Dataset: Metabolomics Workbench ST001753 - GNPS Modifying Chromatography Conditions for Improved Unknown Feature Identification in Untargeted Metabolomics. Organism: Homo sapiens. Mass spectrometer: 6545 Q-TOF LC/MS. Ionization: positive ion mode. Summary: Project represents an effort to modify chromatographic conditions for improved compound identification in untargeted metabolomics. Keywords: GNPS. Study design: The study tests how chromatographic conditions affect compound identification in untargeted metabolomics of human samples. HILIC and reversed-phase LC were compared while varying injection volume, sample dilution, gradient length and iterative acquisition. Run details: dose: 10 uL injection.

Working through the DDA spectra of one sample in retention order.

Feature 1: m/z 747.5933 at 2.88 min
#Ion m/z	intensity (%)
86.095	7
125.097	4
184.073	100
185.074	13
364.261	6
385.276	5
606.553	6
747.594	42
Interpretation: No annotation.

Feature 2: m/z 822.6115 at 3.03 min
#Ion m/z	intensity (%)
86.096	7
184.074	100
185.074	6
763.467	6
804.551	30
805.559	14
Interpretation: Unassigned.

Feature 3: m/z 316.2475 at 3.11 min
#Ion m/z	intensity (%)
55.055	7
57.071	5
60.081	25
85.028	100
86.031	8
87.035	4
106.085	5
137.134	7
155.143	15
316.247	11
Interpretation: [M+H]+ of C17H33NO4. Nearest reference: CAR 10:0; the fit is partial. The spectrum gives chain length, not branching or attachment site. Belongs to acylcarnitine.
Assigned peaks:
  60.081: C3H10N+
  85.028: C4H5O2+
  155.143: C10H19O+
  316.247: C17H34NO4+ (precursor)

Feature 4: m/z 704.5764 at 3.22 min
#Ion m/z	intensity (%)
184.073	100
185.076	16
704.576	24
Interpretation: Unknown.

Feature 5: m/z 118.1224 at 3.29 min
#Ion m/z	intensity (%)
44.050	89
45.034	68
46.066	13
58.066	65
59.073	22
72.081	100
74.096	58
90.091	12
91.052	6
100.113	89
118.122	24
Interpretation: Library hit: N,N-Diethylethanolamine; C6H15NO; [M+H]+; CCN(CC)CCO. Class: Organic nitrogen compounds / Organonitrogen compounds.
Assigned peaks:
  44.050: C2H6N+ loss of C4H10O
  45.034: C2H5O+ loss of C4H11N
  58.066: C3H8N+ loss of C3H8O
  72.081: C4H10N+ loss of C2H6O
  74.096: C4H12N+ loss of C2H4O
  118.122: C6H16NO+ (precursor)

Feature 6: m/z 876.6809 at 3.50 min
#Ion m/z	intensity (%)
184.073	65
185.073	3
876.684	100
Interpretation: [M+H]+ of PC O-44:6, C52H94NO7P (rule-based lipid annotation). Only the total of carbons and double bonds is known.
Assigned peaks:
  184.073: C5H15NO4P+
  876.684: C52H95NO7P+ (precursor)

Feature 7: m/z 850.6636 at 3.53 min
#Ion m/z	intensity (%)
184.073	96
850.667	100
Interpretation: Level 3: PC O-42:5 | C50H92NO7P | [M+H]+.
Assigned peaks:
  184.073: C5H15NO4P+
  850.667: C50H93NO7P+ (precursor)

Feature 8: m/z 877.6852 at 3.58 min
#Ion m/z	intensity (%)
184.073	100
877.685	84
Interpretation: Unassigned.
